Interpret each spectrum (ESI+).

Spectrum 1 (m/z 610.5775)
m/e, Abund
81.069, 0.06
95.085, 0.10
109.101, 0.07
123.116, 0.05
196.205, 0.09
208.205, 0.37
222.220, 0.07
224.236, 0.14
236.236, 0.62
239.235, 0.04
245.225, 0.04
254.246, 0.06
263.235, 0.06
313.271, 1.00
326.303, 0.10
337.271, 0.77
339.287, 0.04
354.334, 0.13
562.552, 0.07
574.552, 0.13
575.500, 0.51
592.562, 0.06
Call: Ion formula C38H76NO4+; adduct and structure open. Elutes at 751 s. CE 27.
Peak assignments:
592.562 C38H74NO3+ loss of H2O
574.552 C38H72NO2+ loss of 2 H2O
562.552 C37H72NO2+ loss of CH4O2
354.334 C22H44NO2+
339.287 C21H39O3+
326.303 C20H40NO2+
313.271 C19H37O3+
263.235 C18H31O+
254.246 C16H32NO+
245.225 C18H29+
239.235 C16H31O+
236.236 C16H30N+
224.236 C15H30N+
222.220 C15H28N+
208.205 C14H26N+
196.205 C13H26N+
123.116 C9H15+
109.101 C8H13+
95.085 C7H11+
81.069 C6H9+

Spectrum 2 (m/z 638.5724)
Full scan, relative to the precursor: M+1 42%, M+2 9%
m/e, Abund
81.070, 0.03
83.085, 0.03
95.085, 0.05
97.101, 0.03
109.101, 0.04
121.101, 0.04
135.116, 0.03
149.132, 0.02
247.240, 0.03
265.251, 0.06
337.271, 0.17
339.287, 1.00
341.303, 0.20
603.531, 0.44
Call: [M+NH4]+ of DG 18:1_18:1, C39H72O5 (rule-based lipid annotation). Double-bond positions are not determined. Elutes at 757 s. CE 27.
Peak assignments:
603.531 C39H71O4+ loss of H2O + NH3
341.303 C21H41O3+
339.287 C21H39O3+
337.271 C21H37O3+
265.251 C18H33O+
95.085 C7H11+

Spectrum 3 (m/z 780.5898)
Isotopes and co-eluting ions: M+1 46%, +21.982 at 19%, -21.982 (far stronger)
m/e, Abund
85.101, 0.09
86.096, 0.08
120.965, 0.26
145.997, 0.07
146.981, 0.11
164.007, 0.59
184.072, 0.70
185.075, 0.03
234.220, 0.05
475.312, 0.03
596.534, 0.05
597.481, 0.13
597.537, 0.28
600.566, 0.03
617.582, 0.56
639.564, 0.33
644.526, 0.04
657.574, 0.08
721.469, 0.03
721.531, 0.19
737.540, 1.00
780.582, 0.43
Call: Ion formula C43H84NNaO7P+; adduct and structure open. This ion alone may not settle the call. Elutes at 764 s. CE 27.
Peak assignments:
780.582 precursor
737.540 C41H79NaO7P+ loss of C2H5N
639.564 C41H76NaO3+
164.007 C2H8NNaO4P+
146.981 C2H5NaO4P+
145.997 C2H6NNaO3P+
86.096 C5H12N+
85.101 C6H13+

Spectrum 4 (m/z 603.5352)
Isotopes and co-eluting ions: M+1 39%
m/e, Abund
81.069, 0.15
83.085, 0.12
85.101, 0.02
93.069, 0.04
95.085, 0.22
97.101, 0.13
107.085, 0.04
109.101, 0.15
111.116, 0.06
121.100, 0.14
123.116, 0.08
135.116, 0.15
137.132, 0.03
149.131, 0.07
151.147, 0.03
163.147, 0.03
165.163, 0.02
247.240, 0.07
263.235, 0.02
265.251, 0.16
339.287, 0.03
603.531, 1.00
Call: Ion formula C39H71O4+; adduct and structure open. Likely class: Glycerolipids. Elutes at 753 s. CE 27.
Peak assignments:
603.531 precursor
339.287 C21H39O3+
265.251 C18H33O+
263.235 C18H31O+
247.240 C18H31+
165.163 C12H21+
163.147 C12H19+
151.147 C11H19+
149.131 C11H17+
137.132 C10H17+
135.116 C10H15+
123.116 C9H15+
121.100 C9H13+
111.116 C8H15+
109.101 C8H13+
107.085 C8H11+
97.101 C7H13+
95.085 C7H11+
93.069 C7H9+
85.101 C6H13+
83.085 C6H11+
81.069 C6H9+

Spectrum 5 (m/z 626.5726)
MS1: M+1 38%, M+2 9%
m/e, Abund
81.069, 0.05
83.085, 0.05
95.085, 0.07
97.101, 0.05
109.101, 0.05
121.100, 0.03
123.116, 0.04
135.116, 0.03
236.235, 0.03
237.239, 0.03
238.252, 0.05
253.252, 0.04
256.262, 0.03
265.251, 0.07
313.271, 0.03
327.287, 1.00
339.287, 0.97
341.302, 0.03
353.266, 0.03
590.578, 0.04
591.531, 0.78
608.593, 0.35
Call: Level 3: DG 17:0_18:1 | C38H72O5 | [M+NH4]+. Elutes at 768 s. CE 27.
Peak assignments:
591.531 C38H71O4+ loss of H2O + NH3
339.287 C21H39O3+
327.287 C20H39O3+
265.251 C18H33O+
238.252 C16H32N+
109.101 C8H13+
97.101 C7H13+
95.085 C7H11+
83.085 C6H11+
81.069 C6H9+

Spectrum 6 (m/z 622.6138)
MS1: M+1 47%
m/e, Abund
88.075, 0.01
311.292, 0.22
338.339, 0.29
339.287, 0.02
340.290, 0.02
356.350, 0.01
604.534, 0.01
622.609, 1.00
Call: Ion formula C40H80NO3+; adduct and structure open. Likely class: Fatty Acyls. Elutes at 753 s. CE 27.
Peak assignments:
622.609 precursor
356.350 C22H46NO2+
339.287 C21H39O3+
338.339 C22H44NO+
311.292 C20H39O2+

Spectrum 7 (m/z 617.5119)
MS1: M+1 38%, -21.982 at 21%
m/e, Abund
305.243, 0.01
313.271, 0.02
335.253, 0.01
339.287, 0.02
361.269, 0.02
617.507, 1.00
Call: Ion formula C37H70NaO5+; adduct and structure open. Likely class: Glycerolipids. Elutes at 749 s. CE 27.
Peak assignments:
617.507 precursor
361.269 C21H38NaO3+
313.271 C19H37O3+

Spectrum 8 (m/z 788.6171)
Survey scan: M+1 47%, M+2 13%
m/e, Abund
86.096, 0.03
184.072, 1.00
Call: Likely formula C44H86NO8P ([M+H]+, ion C44H87NO8P+). Likely class: Glycerophospholipids. Elutes at 768 s. CE 27.
Peak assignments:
184.072 C5H15NO4P+

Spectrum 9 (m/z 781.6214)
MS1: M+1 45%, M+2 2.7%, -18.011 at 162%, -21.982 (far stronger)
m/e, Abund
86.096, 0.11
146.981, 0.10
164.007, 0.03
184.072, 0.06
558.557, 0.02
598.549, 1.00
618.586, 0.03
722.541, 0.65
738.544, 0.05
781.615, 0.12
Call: Likely formula C43H87N2O6P ([M+Na]+, ion C43H87N2NaO6P+). Likely class: Sphingolipids. Elutes at 767 s. CE 27.
Peak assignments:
781.615 precursor
722.541 C40H78NNaO6P+ loss of C3H9N
86.096 C5H12N+

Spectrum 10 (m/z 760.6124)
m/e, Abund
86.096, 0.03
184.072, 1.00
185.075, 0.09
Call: Lipid PC O-35:1 (C43H86NO7P, [M+H]+); chains and positions are not fixed. Elutes at 766 s. CE 27.
Peak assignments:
184.072 C5H15NO4P+

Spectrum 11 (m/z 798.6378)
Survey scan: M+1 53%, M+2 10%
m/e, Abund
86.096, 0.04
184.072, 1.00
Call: ether phosphatidylcholine; PC O-38:3; C46H88NO7P; [M+H]+. Elutes at 764 s. CE 27.
Peak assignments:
184.072 C5H15NO4P+

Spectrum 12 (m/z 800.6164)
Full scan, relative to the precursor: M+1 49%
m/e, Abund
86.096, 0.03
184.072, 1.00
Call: Likely formula C45H86NO8P ([M+H]+, ion C45H87NO8P+). Likely class: Glycerophospholipids. Elutes at 756 s. CE 27.
Peak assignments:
184.072 C5H15NO4P+

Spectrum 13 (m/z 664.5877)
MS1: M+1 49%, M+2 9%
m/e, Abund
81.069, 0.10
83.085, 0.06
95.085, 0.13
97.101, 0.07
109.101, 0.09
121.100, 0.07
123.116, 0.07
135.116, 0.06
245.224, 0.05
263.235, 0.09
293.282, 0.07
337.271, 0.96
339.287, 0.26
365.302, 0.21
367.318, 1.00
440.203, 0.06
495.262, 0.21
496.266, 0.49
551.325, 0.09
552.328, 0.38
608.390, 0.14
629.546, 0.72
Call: DG 18:2_20:1, C41H74O5, [M+NH4]+; diacylglycerol by its class-specific fragments. Elutes at 756 s. CE 27.
Peak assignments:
629.546 C41H73O4+ loss of H2O + NH3
367.318 C23H43O3+
365.302 C23H41O3+
339.287 C21H39O3+
337.271 C21H37O3+
293.282 C20H37O+
263.235 C18H31O+
245.224 C18H29+
135.116 C10H15+
123.116 C9H15+
121.100 C9H13+
109.101 C8H13+
97.101 C7H13+
95.085 C7H11+
83.085 C6H11+
81.069 C6H9+

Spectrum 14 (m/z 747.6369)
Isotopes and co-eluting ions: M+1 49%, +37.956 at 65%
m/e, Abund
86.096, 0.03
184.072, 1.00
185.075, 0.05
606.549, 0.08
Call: Fragments are those of a sphingomyelin. Mass fits SM 37:0;O2, C42H87N2O6P, as [M+H]+. Sum composition; the individual chains are not resolved. Elutes at 757 s. CE 27.
Peak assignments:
606.549 C35H77NO4P+
184.072 C5H15NO4P+

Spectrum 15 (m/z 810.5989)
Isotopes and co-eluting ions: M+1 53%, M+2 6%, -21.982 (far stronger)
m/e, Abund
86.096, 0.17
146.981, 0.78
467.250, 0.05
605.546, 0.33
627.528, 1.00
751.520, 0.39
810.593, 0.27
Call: Lipid PC 36:1 (C44H86NO8P, [M+Na]+); chains and positions are not fixed. This ion alone may not settle the call. Elutes at 769 s. CE 27.
Peak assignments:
810.593 precursor
751.520 C41H77NaO8P+ loss of C3H9N
467.250 C23H41NaO6P+
146.981 C2H5NaO4P+
86.096 C5H12N+

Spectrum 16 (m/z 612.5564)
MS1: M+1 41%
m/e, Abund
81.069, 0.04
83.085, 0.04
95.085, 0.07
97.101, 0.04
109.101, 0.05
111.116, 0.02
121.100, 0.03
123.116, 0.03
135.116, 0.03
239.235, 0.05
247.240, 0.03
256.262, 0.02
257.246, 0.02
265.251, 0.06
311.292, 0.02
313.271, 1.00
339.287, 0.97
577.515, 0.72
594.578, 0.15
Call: diacylglycerol; DG 16:0_18:1; C37H70O5; [M+NH4]+. Elutes at 755 s. CE 27.
Peak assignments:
577.515 C37H69O4+ loss of H2O + NH3
339.287 C21H39O3+
313.271 C19H37O3+
265.251 C18H33O+
239.235 C16H31O+
109.101 C8H13+
97.101 C7H13+
95.085 C7H11+

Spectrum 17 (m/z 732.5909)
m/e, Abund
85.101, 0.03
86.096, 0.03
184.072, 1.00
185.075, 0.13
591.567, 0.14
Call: Ion formula C41H83NO7P+; adduct and structure open. Likely class: Glycerophospholipids. Elutes at 760 s. CE 27.
Peak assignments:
591.567 C39H75O3+
184.072 C5H15NO4P+

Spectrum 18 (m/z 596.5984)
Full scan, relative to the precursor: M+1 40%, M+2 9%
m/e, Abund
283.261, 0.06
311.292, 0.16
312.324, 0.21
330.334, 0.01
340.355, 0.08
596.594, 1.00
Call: Ion formula C38H78NO3+; adduct and structure open. Likely class: Fatty Acyls. Elutes at 754 s. CE 27.
Peak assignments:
596.594 precursor
340.355 C22H46NO+
330.334 C20H44NO2+
312.324 C20H42NO+
311.292 C20H39O2+
283.261 C18H35O2+

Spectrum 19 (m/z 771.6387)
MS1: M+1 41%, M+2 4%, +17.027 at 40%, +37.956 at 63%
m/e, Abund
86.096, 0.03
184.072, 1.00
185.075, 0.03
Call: Lipid: SM 39:2;O2 (C44H87N2O6P, [M+H]+). Elutes at 767 s. CE 27.
Peak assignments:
184.072 C5H15NO4P+

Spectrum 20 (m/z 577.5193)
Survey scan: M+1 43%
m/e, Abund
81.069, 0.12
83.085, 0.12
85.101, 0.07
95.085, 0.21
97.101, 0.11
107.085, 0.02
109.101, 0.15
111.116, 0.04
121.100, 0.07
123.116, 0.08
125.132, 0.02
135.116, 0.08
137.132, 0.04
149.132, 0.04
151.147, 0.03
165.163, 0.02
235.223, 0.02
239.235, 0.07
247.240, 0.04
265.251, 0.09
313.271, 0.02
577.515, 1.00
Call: Ion formula C37H69O4+; adduct and structure open. Likely class: Glycerolipids. Elutes at 751 s. CE 27.
Peak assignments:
577.515 precursor
313.271 C19H37O3+
265.251 C18H33O+
247.240 C18H31+
239.235 C16H31O+
165.163 C12H21+
151.147 C11H19+
149.132 C11H17+
137.132 C10H17+
135.116 C10H15+
125.132 C9H17+
123.116 C9H15+
121.100 C9H13+
111.116 C8H15+
109.101 C8H13+
107.085 C8H11+
97.101 C7H13+
95.085 C7H11+
85.101 C6H13+
83.085 C6H11+
81.069 C6H9+

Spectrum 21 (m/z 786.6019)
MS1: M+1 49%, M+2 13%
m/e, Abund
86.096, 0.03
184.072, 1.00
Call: Ion formula C44H85NO8P+; adduct and structure open. Likely class: Glycerophospholipids. Elutes at 754 s. CE 27.
Peak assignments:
184.072 C5H15NO4P+

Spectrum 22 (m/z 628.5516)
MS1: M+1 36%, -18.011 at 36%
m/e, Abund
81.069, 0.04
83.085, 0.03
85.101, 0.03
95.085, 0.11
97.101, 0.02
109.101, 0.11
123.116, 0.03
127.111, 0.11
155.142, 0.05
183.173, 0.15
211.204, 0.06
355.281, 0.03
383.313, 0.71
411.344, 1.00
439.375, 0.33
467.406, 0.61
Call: Lipid: TG 34:0 (C37H70O6, [M+NH4]+). Only the total of carbons and double bonds is known. Elutes at 759 s. CE 27.
Peak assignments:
467.406 C29H55O4+
439.375 C27H51O4+
411.344 C25H47O4+
383.313 C23H43O4+
211.204 C14H27O+
183.173 C12H23O+
155.142 C10H19O+
127.111 C8H15O+
109.101 C8H13+
95.085 C7H11+

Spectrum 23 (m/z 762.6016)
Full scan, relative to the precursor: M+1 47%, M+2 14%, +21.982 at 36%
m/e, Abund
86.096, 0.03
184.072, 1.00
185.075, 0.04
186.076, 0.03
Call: PC 34:0, C42H84NO8P, [M+H]+; phosphatidylcholine by its class-specific fragments. Elutes at 769 s. CE 27.
Peak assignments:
184.072 C5H15NO4P+

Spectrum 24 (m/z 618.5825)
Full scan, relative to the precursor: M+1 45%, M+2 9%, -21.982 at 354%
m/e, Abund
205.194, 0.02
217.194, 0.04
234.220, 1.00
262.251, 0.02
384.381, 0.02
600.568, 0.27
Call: Ion formula C40H76NO3+; adduct and structure open. Likely class: Sphingolipids. Elutes at 760 s. CE 27.
Peak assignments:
600.568 C40H74NO2+ loss of H2O
234.220 C16H28N+
217.194 C16H25+

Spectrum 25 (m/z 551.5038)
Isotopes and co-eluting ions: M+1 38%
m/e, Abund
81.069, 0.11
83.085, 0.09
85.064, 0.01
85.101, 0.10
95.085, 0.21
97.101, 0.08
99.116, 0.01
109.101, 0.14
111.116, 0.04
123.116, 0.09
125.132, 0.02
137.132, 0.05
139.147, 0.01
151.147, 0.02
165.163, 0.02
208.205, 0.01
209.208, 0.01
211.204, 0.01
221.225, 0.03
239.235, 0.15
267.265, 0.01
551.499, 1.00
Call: Ion formula C35H67O4+; adduct and structure open. Likely class: Glycerolipids. Elutes at 750 s. CE 27.
Peak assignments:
551.499 precursor
239.235 C16H31O+
221.225 C16H29+
211.204 C14H27O+
165.163 C12H21+
151.147 C11H19+
137.132 C10H17+
125.132 C9H17+
123.116 C9H15+
111.116 C8H15+
109.101 C8H13+
97.101 C7H13+
95.085 C7H11+
85.101 C6H13+
83.085 C6H11+
81.069 C6H9+

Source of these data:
Organism: Helicoverpa armigera
MS platform: Thermo Fusion Tribrid Orbitrap
Sample metadata: material: whole larvae; time: late response (48 h); medium: artificial diet; method: positive mode; treatment: artificial diet with rCanPI-7 protease inhibitor; sample source: Late
Dataset: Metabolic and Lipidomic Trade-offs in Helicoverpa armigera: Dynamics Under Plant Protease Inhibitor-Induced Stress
